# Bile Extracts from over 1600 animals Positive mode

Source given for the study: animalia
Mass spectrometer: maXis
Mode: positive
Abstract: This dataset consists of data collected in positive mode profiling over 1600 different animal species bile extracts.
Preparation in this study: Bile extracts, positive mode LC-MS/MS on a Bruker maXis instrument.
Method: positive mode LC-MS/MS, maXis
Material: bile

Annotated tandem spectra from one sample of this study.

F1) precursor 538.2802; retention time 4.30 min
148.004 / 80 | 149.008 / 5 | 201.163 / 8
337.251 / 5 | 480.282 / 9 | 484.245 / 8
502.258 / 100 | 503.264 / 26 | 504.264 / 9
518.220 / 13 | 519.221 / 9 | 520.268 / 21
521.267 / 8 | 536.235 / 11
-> The ion is C26H45NNaO7S+. Likely class: Steroids and steroid derivatives.
Peaks:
- 520.268: C26H43NNaO6S+ (H2O lost)
- 480.282: C26H42NO5S+ (H3NaO2 lost)

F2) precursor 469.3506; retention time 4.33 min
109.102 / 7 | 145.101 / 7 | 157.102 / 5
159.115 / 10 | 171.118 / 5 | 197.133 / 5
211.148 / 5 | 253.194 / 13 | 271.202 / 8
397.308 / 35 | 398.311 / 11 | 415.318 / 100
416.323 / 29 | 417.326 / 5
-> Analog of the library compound (CC(CO)C(O)CCC(C)C1CCC2C3C(O)CC4CC(O)CCC4(C)C3CC(O)C12C); mass difference +15.9949, +O. Ion C27H49O6+, neutral C27H48O6. Reads as an extra oxygen (hydroxylated or oxidized form). The scaffold is a hypothesis.
Peaks:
- 415.318: C27H43O3+ (3 H2O lost)
- 397.308: C27H41O2+ (H8O4 lost)
- 253.194: C19H25+
- 211.148: C16H19+
- 171.118: C13H15+
- 159.115: C12H15+
- 157.102: C12H13+
- 145.101: C11H13+
- 109.102: C8H13+

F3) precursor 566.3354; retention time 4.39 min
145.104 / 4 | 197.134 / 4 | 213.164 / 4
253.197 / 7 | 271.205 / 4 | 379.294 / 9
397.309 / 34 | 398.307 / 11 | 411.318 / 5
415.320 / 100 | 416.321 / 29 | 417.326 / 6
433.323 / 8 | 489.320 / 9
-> C27H52NO9S+; most likely C27H48O9S as [M+NH4]+. No structure assigned. Likely class: Steroids and steroid derivatives.
Structure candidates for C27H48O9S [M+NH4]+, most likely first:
- 5beta-scymnol sulfate, CC(CCC(O)C(CO)COS(=O)(=O)O)C1CCC2C3C(O)CC4CC(O)CCC4(C)C3CC(O)C12C (0.17)
- other (0.83)
Peaks:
- 489.320: C26H49O6S+ (CH3NO3 lost)
- 415.320: C24H47O3S+
- 397.309: C24H45O2S+
- 213.164: C16H21+
- 145.104: C8H17S+

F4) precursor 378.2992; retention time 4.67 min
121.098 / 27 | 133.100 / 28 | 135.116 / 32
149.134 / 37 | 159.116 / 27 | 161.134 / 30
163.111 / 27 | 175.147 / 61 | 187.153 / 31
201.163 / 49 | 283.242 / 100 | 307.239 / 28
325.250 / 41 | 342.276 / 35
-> The ion is C23H40NO3+. Likely class: Steroids and steroid derivatives.
Peaks:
- 342.276: C23H36NO+ (2 H2O lost)
- 325.250: C23H33O+ (2 H2O + NH3 lost)
- 307.239: C23H31+ (H9NO3 lost)
- 283.242: C21H31+ (C2H9NO3 lost)
- 201.163: C15H21+
- 175.147: C13H19+
- 163.111: C11H15O+
- 161.134: C12H17+
- 159.116: C12H15+
- 149.134: C11H17+
- 135.116: C10H15+
- 133.100: C10H13+

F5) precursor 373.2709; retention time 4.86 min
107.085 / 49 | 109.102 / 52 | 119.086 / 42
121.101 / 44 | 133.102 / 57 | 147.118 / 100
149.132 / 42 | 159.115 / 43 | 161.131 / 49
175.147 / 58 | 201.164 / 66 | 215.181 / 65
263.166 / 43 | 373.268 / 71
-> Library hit: C12C(O)CC3CC(O)CCC3(C)C1CCC1(C)C(C(C)CC(O)C(=O)O)CCC21; C24H40O5; [M+H-2H2O]+.
Peaks:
- 373.268: C24H37O3+ precursor
- 263.166: C16H23O3+
- 215.181: C16H23+
- 201.164: C15H21+
- 175.147: C13H19+
- 161.131: C12H17+
- 159.115: C12H15+
- 149.132: C11H17+
- 147.118: C11H15+
- 133.102: C10H13+
- 121.101: C9H13+
- 119.086: C9H11+
- 109.102: C8H13+
- 107.085: C8H11+

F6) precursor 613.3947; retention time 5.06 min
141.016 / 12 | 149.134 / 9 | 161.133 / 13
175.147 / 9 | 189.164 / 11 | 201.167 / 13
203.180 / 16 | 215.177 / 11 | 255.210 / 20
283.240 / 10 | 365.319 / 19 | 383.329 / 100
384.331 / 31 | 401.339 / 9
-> C33H57O10+; most likely C33H56O10 as [M+H]+. No structure assigned. Likely class: Steroids and steroid derivatives.
Peaks:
- 401.339: C27H45O2+
- 383.329: C27H43O+
- 283.240: C21H31+
- 255.210: C19H27+
- 215.177: C16H23+
- 203.180: C15H23+
- 189.164: C14H21+
- 175.147: C13H19+
- 161.133: C12H17+

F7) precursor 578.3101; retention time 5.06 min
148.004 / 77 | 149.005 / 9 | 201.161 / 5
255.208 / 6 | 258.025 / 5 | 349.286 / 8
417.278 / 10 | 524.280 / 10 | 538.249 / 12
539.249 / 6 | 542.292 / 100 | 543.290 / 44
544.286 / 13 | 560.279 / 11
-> C29H49NNaO7S+; most likely C29H49NO7S as [M+Na]+. No structure assigned. Likely class: Steroids and steroid derivatives.

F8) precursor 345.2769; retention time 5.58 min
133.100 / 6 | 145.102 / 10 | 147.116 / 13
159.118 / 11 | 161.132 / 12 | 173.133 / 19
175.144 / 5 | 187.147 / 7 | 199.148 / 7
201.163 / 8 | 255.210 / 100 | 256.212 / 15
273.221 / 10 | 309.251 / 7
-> The ion is C23H37O2+. Likely class: Steroids and steroid derivatives.
Structure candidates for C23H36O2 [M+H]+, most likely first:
- CC(=O)C(C)C1CCC2C3CC=C4CC(O)CCC4(C)C3CCC12C (0.19)
- other (0.81)
Peaks:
- 273.221: C19H29O+ (C4H8O lost)
- 255.210: C19H27+ (C4H10O2 lost)
- 201.163: C15H21+
- 199.148: C15H19+
- 187.147: C14H19+
- 173.133: C13H17+
- 161.132: C12H17+
- 159.118: C12H15+
- 147.116: C11H15+
- 145.102: C11H13+
- 133.100: C10H13+

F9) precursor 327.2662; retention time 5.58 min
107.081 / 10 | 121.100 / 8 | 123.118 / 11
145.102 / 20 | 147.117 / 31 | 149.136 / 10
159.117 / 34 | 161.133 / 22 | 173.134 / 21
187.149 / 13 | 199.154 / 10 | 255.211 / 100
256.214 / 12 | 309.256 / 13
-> The ion is C23H35O+. Likely class: Steroids and steroid derivatives.
Structure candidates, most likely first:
- CC(=O)C(C)C1CCC2C3CC=C4CC(O)CCC4(C)C3CCC12C as [M+H-H2O]+ (0.13)
- CC(=O)C(C)C1CCC2C3CCC4CC(O)CCC4(C)C3CC(O)C12C as [M+H-2H2O]+ (in silico) (0.11)
- C=C=CC(O)C1CCC2C3CCC4CC(O)CCC4(C)C3CCC12C as [M+H-H2O]+ (0.03)
- other (0.73)
Peaks:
- 309.256: C23H33+ (H2O lost)
- 255.211: C19H27+ (C4H8O lost)
- 187.149: C14H19+
- 173.134: C13H17+
- 161.133: C12H17+
- 159.117: C12H15+
- 147.117: C11H15+
- 145.102: C11H13+
- 123.118: C9H15+
- 121.100: C9H13+

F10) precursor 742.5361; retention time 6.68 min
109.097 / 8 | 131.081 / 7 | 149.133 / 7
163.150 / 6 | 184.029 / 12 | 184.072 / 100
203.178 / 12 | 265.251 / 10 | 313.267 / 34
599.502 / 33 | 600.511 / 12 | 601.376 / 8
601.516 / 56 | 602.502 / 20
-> The ion is C41H77NO8P+. Likely class: Glycerophospholipids.
Peaks:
- 601.516: C39H69O4+
- 599.502: C39H67O4+
- 265.251: C18H33O+
- 203.178: C15H23+
- 163.150: C12H19+
- 149.133: C11H17+

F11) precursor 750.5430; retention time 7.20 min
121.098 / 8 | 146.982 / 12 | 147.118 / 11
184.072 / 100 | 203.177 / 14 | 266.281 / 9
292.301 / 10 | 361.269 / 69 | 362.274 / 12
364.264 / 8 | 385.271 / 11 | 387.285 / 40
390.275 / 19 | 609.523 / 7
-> The ion is C43H77NO7P+. Likely class: Glycerophospholipids.
Peaks:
- 609.523: C41H69O3+
- 387.285: C25H39O3+
- 292.301: C20H38N+
- 266.281: C18H36N+
- 203.177: C15H23+
- 147.118: C11H15+

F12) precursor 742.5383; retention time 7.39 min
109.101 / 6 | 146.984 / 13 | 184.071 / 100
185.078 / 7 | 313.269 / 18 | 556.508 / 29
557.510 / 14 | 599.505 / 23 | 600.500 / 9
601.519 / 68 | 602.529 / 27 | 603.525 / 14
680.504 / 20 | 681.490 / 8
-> The ion is C41H77NO8P+. Likely class: Glycerophospholipids.
Peaks:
- 681.490: C39H70O7P+ (C2H7NO lost)
- 601.519: C39H69O4+
- 600.500: C38H66NO4+
- 599.505: C39H67O4+
- 556.508: C37H66NO2+
- 185.078: C9H13O4+
- 146.984: C4H4O4P+
- 109.101: C8H13+

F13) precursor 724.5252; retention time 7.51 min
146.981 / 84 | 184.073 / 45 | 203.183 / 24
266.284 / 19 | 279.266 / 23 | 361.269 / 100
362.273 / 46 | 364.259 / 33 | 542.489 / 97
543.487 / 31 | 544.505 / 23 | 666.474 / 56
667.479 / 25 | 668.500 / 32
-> The ion is C41H75NO7P+. Likely class: Glycerophospholipids.
Peaks:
- 668.500: C38H71NO6P+ (C3H4O lost)
- 361.269: C23H37O3+
- 279.266: C19H35O+
- 266.284: C18H36N+

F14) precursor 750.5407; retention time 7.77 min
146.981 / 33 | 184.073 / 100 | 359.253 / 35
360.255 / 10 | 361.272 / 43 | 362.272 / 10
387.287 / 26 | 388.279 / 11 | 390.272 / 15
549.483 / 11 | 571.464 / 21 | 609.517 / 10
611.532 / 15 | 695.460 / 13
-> The ion is C43H77NO7P+. Likely class: Glycerophospholipids.
Peaks:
- 390.272: C20H41NO4P+
- 387.287: C25H39O3+
- 361.272: C23H37O3+
- 359.253: C23H35O3+

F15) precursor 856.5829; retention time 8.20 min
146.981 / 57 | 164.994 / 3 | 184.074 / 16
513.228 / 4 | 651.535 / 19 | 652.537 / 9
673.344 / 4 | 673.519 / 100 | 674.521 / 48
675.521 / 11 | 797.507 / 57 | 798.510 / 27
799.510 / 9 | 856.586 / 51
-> C48H84NNaO8P+; most likely C48H84NO8P as [M+Na]+. No structure assigned. Likely class: Glycerophospholipids.
Peaks:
- 856.586: C48H84NNaO8P+ precursor
- 797.507: C45H75NaO8P+ (C3H9N lost)
- 146.981: C2H5NaO4P+

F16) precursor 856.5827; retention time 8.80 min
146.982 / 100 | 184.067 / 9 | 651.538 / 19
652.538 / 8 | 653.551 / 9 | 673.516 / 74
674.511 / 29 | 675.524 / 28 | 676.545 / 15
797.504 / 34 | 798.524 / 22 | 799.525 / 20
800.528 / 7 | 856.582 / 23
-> C48H84NNaO8P+; most likely C48H84NO8P as [M+Na]+. No structure assigned. Likely class: Glycerophospholipids.
Peaks:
- 856.582: C48H84NNaO8P+ precursor
- 799.525: C45H77NaO8P+ (C3H7N lost)
- 797.504: C45H75NaO8P+ (C3H9N lost)
- 146.982: C2H5NaO4P+

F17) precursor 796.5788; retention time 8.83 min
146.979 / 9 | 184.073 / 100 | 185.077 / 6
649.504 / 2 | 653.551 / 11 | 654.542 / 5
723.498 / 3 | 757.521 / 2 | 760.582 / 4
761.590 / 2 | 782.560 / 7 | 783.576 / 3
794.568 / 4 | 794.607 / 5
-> Ion formula probably C45H83NO8P+.
Peaks:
- 782.560: C44H81NO8P+ (CH2 lost)

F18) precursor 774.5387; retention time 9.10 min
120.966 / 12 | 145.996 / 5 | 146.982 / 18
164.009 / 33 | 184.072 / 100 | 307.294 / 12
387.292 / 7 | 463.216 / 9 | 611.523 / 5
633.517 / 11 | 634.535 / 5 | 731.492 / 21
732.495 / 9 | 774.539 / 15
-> The ion is C43H78NNaO7P+. Likely class: Glycerophospholipids. Another ion of the same compound would help confirm this.
Peaks:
- 774.539: C43H78NNaO7P+ precursor
- 731.492: C41H73NaO7P+ (C2H5N lost)
- 633.517: C41H70NaO3+
- 463.216: C23H37NaO6P+
- 307.294: C19H40NaO+
- 146.982: C2H5NaO4P+
- 145.996: C2H6NNaO3P+
- 120.966: C2H2O4P+

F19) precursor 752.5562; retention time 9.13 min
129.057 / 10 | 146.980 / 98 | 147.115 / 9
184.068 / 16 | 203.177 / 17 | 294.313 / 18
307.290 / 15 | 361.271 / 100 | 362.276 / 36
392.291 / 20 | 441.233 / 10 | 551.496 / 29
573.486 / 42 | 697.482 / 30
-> The ion is C43H79NO7P+.
Peaks:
- 573.486: C37H65O4+
- 361.271: C23H37O3+
- 294.313: C20H40N+
- 203.177: C15H23+
- 147.115: C11H15+
